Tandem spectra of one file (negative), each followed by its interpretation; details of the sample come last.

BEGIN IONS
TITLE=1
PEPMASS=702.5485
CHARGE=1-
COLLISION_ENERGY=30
464.3146 5 C23H47NO6P-
281.2489 2
255.2333 100 C16H31O2-
END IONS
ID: Likely formula C39H78NO7P ([M-H]-, ion C39H77NO7P-). Confidence 0.98. Retention time: 23.3 min.

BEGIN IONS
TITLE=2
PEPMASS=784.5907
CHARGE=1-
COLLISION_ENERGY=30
662.2694 4
660.0433 4
503.6850 4
381.3436 4
343.0741 4
337.1063 4
336.2993 16
335.2958 8 C22H39O2-
321.2801 100 C21H37O2-
316.2122 4
283.2643 33 C18H35O2-
279.2330 8 C18H31O2-
218.9975 4
140.0129 4 C2H7NO4P-
133.9665 4
62.0385 4
61.9882 4
END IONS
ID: PE 18:0_21:2, C44H84NO8P, [M-H]-; phosphatidylethanolamine by its class-specific fragments. Retention time: 23.3 min.

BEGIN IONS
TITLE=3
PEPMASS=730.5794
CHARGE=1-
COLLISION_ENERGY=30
466.3308 6 C23H49NO6P-
448.3203 4
438.2997 3
309.2802 49 C20H37O2-
281.2487 100 C18H33O2-
END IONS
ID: Likely formula C41H82NO7P ([M-H]-, ion C41H81NO7P-). Class: Glycerophospholipids. Confidence 0.98. Retention time: 23.4 min.

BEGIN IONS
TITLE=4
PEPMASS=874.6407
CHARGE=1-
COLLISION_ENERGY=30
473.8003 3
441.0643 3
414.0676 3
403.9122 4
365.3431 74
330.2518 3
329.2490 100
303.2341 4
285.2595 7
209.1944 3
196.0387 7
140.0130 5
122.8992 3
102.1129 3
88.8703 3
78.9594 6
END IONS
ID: No confident match or formula. Retention time: 23.4 min.

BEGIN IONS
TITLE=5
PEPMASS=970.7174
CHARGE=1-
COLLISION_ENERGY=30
647.6198 5
646.6166 38 C42H80NO3-
616.6066 3
598.5966 3
390.3745 13 C26H48NO-
365.3431 10 C24H45O2-
364.3590 4 C24H46NO-
263.2384 3
237.2225 3
221.0670 9 C8H13O7-
179.0569 14 C6H11O6-
161.0464 15 C6H9O5-
143.0359 17 C6H7O4-
131.0359 10 C5H7O4-
125.0254 3
119.0360 32 C4H7O4-
113.0255 67 C5H5O3-
101.0254 97 C4H5O3-
99.0099 4
97.0305 8 C5H5O2-
95.0148 6 C5H3O2-
89.0251 100 C3H5O3-
87.0094 12 C3H3O3-
85.0300 13 C4H5O2-
83.0143 8 C4H3O2-
73.0296 6 C3H5O2-
72.9932 9 C2HO3-
71.0139 94 C3H3O2-
END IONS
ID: Likely formula C54H101NO13 ([M-H]-, ion C54H100NO13-). Confidence 0.93. Retention time: 23.4 min.

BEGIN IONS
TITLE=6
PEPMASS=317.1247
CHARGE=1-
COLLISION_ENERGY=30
317.1244 16 precursor
271.1186 44 C13H19O6- (CH2O2 lost)
256.9835 7
253.1085 13 C13H17O5- (CH2O2 + H2O lost)
213.0150 9
193.0094 8
183.1028 7 C10H15O3-
174.0576 7
173.0463 10 C7H9O5-
151.0773 10 C9H11O2-
113.0620 18
107.0398 7
99.0462 100 C5H7O2-
97.0667 7 C6H9O-
95.0510 12 C6H7O-
88.0677 7
87.0094 72 C3H3O3-
85.0302 13 C4H5O2-
74.9290 6
73.0296 9 C3H5O2-
71.0141 8 C3H3O2-
67.0462 7
63.0410 7
59.0136 33 C2H3O2-
57.0344 64 C3H5O-
53.9438 7
END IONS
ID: The ion is C14H21O8-. Confidence 1.00. Retention time: 23.5 min.

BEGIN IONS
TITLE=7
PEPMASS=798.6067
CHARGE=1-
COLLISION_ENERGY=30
365.3429 3
337.3115 30 C22H41O2-
309.2802 9 C20H37O2-
282.2519 3
281.2487 100 C18H33O2-
253.2175 9 C16H29O2-
196.0384 4
169.0473 4
168.0440 48 C4H11NO4P-
140.0128 5 C2H7NO4P-
78.9594 25 O3P-
END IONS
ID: Likely formula C45H86NO8P ([M-H]-, ion C45H85NO8P-). Class: Glycerophospholipids. Confidence 0.96. Retention time: 23.5 min.

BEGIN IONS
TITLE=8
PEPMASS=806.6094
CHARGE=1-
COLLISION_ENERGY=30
464.3153 8 C23H47NO6P-
360.2995 2
359.2958 100 C24H39O2-
140.0127 2
61.9883 11
END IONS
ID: The ion is C47H85NO7P-. Class: Glycerophospholipids. Confidence 0.96. Retention time: 23.7 min.

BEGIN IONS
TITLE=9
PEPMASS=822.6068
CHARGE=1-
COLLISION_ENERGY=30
536.3717 3
339.3273 58 C22H43O2-
304.2365 5
303.2332 100 C20H31O2-
259.2430 9 C19H31-
196.0390 6 C5H11NO5P-
140.0126 11 C2H7NO4P-
78.9594 2
END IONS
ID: Likely formula C47H86NO8P ([M-H]-, ion C47H85NO8P-). Confidence 0.99. Retention time: 23.8 min.

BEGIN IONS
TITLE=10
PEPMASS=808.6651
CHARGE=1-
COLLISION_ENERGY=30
646.6166 35 C42H80NO3-
616.6066 5 C41H78NO2-
614.5901 6 C41H76NO2-
598.5926 4 C41H76NO-
406.3687 10 C26H48NO2-
390.3747 41 C26H48NO-
365.3422 13 C24H45O2-
364.3581 11 C24H46NO-
347.3320 9 C24H43O-
263.2383 10 C18H31O-
237.2227 13 C16H29O-
143.0359 5 C6H7O4-
131.0359 4 C5H7O4-
119.0360 38 C4H7O4-
113.0255 46 C5H5O3-
101.0254 100 C4H5O3-
95.0149 6 C5H3O2-
89.0251 100 C3H5O3-
87.0094 6 C3H3O3-
85.0301 12 C4H5O2-
83.0144 4 C4H3O2-
73.0297 5 C3H5O2-
72.9933 10 C2HO3-
71.0139 92 C3H3O2-
61.9882 22
59.0137 66 C2H3O2-
58.0058 5
END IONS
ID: The ion is C48H90NO8-. Confidence 0.94. Retention time: 23.9 min.

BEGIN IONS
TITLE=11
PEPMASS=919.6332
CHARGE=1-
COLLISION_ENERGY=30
919.6367 42 precursor
722.1525 6
587.0001 6
581.3098 7 C27H50O11P-
419.2577 12
376.0249 6
365.3426 7 C24H45O2-
337.3114 72 C22H41O2-
283.2644 100 C18H35O2-
259.0226 9 C6H12O9P-
241.0124 68 C6H10O8P-
229.1850 5
223.0019 11 C6H8O7P-
182.1268 6
152.9969 23 C3H6O5P-
78.9594 11 O3P-
65.0470 5
END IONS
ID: Level 3: PI 18:0_22:1 | C49H93O13P | [M-H]-. Double-bond positions are not determined. Retention time: 24.0 min.

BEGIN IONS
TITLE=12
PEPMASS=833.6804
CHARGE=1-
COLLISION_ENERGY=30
819.5595 5
774.6618 6
773.6584 96 C44H90N2O6P- (C2H4O2 lost)
703.0074 5
652.7858 5
588.3654 4
456.0019 5
417.3370 4 C27H45O3-
414.1724 5
303.2321 10 C20H31O2-
273.8141 5
208.8756 5
196.2053 4
168.0439 100 C4H11NO4P-
153.9904 4
122.8491 4
88.9641 4
78.9594 32 O3P-
END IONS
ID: Lipid SM 40:0;O2 (C45H93N2O6P, [M+HCOO]-); chains and positions are not fixed. Confidence 0.91. Retention time: 24.7 min.

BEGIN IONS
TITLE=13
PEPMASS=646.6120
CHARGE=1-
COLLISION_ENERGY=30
646.6175 8 precursor
616.6066 13 C41H78NO2- (CH2O lost)
614.5925 7
598.5944 9 C41H76NO- (CH4O2 lost)
406.3694 16 C26H48NO2-
391.3780 3
390.3747 100 C26H48NO-
365.3431 14 C24H45O2-
364.3590 19 C24H46NO-
347.3325 23 C24H43O-
268.2650 2
266.2488 6 C17H32NO-
263.2380 23 C18H31O-
237.2228 36 C16H29O-
69.0054 3
END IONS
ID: The ion is C42H80NO3-. Confidence 1.00. Retention time: 24.9 min.

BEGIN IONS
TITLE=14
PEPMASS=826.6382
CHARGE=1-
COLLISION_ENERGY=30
365.3430 30 C24H45O2-
337.3116 18 C22H41O2-
309.2804 23 C20H37O2-
282.2523 4
281.2489 100 C18H33O2-
70.0491 2
END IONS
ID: Lipid PE 42:2 (C47H90NO8P, [M-H]-); chains and positions are not fixed. Confidence 0.98. Retention time: 25.1 min.

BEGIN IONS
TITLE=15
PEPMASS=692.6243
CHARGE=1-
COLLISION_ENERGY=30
649.2572 11
646.6165 62 C42H80NO3- (CH2O2 lost)
630.1945 10
616.6083 13
614.5908 13 C41H76NO2- (C2H6O3 lost)
528.2516 12
513.3003 10
478.0230 14
460.2340 12
412.3441 13 C24H46NO4-
406.3693 21 C26H48NO2-
393.6579 12
392.3905 17 C26H50NO-
390.3745 100 C26H48NO-
365.3431 19 C24H45O2-
364.3589 19 C24H46NO-
347.3325 21 C24H43O-
263.2382 25 C18H31O-
254.2989 10
242.9847 9
237.2223 19 C16H29O-
224.1191 11
133.8423 9
96.8972 11
END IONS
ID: The ion is C43H82NO5-. Class: Sphingolipids. Confidence 1.00. Retention time: 25.1 min.

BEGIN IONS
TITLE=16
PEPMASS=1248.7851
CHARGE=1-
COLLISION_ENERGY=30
1156.7649 3
1134.7909 6
1087.5181 2
972.7350 2
832.6658 6
814.6542 6
810.6880 11
649.6373 2
648.6323 23
405.1017 22 C14H22NaO12-
297.0593 6 C11H14NaO8-
287.0389 2
263.0766 3
243.0488 37 C8H12NaO7-
225.0385 3
221.0671 28 C8H13O7-
195.0274 3
179.0568 33 C6H11O6-
161.0465 21 C6H9O5-
143.0358 24 C6H7O4-
131.0359 6 C5H7O4-
119.0359 9 C4H7O4-
113.0255 25 C5H5O3-
112.9867 100 C2H2NaO4-
101.0254 40 C4H5O3-
97.0305 7 C5H5O2-
89.0252 19 C3H5O3-
87.0093 3
END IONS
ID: The ion is C62H115NNaO22-. This ion alone may not settle the call. Confidence 0.96. Retention time: 25.1 min.

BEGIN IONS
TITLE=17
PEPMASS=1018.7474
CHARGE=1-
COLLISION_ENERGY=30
972.7421 3
810.6871 5 C48H92NO8-
649.6337 7
648.6326 50 C42H82NO3-
392.3904 7 C26H50NO-
367.3585 10 C24H47O2-
221.0672 10 C8H13O7-
179.0570 23 C6H11O6-
161.0464 23 C6H9O5-
149.0466 3
143.0359 20 C6H7O4-
131.0361 11 C5H7O4-
125.0255 4 C6H5O3-
119.0360 34 C4H7O4-
113.0255 69
101.0254 100 C4H5O3-
99.0099 4
97.0304 8 C5H5O2-
95.0148 7 C5H3O2-
89.0251 91 C3H5O3-
87.0094 12 C3H3O3-
85.0301 13 C4H5O2-
83.0143 6 C4H3O2-
73.0296 7 C3H5O2-
72.9933 5 C2HO3-
72.0735 2
71.0139 83 C3H3O2-
END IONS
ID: Likely formula C54H103NO13 ([M+HCOO]-, ion C55H104NO15-). Class: Sphingolipids. Confidence 0.92. Retention time: 25.4 min.

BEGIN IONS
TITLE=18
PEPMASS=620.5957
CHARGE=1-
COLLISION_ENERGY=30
620.6018 12 precursor
590.5901 13 C39H76NO2- (CH2O lost)
588.5734 10 C39H74NO2- (CH4O lost)
572.5792 8 C39H74NO- (CH4O2 lost)
392.3907 3 C26H50NO-
380.3536 16 C24H46NO2-
364.3590 100 C24H46NO-
339.3276 14 C22H43O2-
338.3431 20 C22H44NO-
321.3167 23 C22H41O-
266.2488 5
263.2381 20 C18H31O-
237.2227 33 C16H29O-
END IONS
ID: Cer 40:1;O2, C40H79NO3, [M-H]- (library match). Retention time: 25.4 min.

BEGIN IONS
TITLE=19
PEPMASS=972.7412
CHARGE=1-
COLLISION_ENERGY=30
649.6374 4
648.6326 41 C42H82NO3-
618.6228 3
434.4025 3
392.3902 12 C26H50NO-
367.3586 9 C24H47O2-
366.3744 5 C24H48NO-
221.0673 8 C8H13O7-
179.0569 16 C6H11O6-
161.0465 16 C6H9O5-
149.0466 5 C5H9O5-
143.0359 16 C6H7O4-
131.0360 10 C5H7O4-
125.0255 3
119.0360 29 C4H7O4-
115.0411 3
113.0255 65
101.0254 100 C4H5O3-
99.0098 3
97.0305 8 C5H5O2-
95.0148 7 C5H3O2-
89.0251 97 C3H5O3-
87.0094 12 C3H3O3-
85.0301 13 C4H5O2-
83.0144 7 C4H3O2-
73.0297 8 C3H5O2-
72.9933 10 C2HO3-
71.0139 90 C3H3O2-
END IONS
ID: Likely formula C54H103NO13 ([M-H]-, ion C54H102NO13-). Class: Sphingolipids. Confidence 0.94. Retention time: 25.4 min.

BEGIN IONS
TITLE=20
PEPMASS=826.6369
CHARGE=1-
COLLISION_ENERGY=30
367.3584 40 C24H47O2-
307.2650 3
281.2484 9 C18H33O2-
280.2367 5
279.2331 100 C18H31O2-
140.0129 2
78.9595 2
END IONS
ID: PE 18:2_24:0, C47H90NO8P, [M-H]-; phosphatidylethanolamine by its class-specific fragments. Retention time: 25.7 min.

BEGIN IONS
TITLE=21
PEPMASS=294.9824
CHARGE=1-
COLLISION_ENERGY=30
294.9828 4 precursor
275.0127 2
254.9877 6
235.1815 3
231.1716 2
230.9865 100 C5H2F6NaO2- (CHFO2 lost)
158.9793 30
112.9864 4
97.0665 2
87.0095 3
85.0350 2
68.8811 2
64.0419 2
57.0343 3
52.0663 2
END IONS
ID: Likely formula C5H3F7O2 ([M-H+HCOONa]-, ion C6H3F7NaO4-). This ion alone may not settle the call. Confidence 0.92. Retention time: 26.2 min.

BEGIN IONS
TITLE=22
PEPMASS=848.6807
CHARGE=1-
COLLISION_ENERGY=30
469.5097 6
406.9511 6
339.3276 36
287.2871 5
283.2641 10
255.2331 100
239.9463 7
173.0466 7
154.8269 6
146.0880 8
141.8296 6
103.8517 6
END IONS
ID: Unknown. Retention time: 26.4 min.

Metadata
Species: Homo sapiens
Mass spectrometer: Thermo Q Exactive Orbitrap
Material: pancreatic cancer cells
Strain: MiaPaCa-2
Extract: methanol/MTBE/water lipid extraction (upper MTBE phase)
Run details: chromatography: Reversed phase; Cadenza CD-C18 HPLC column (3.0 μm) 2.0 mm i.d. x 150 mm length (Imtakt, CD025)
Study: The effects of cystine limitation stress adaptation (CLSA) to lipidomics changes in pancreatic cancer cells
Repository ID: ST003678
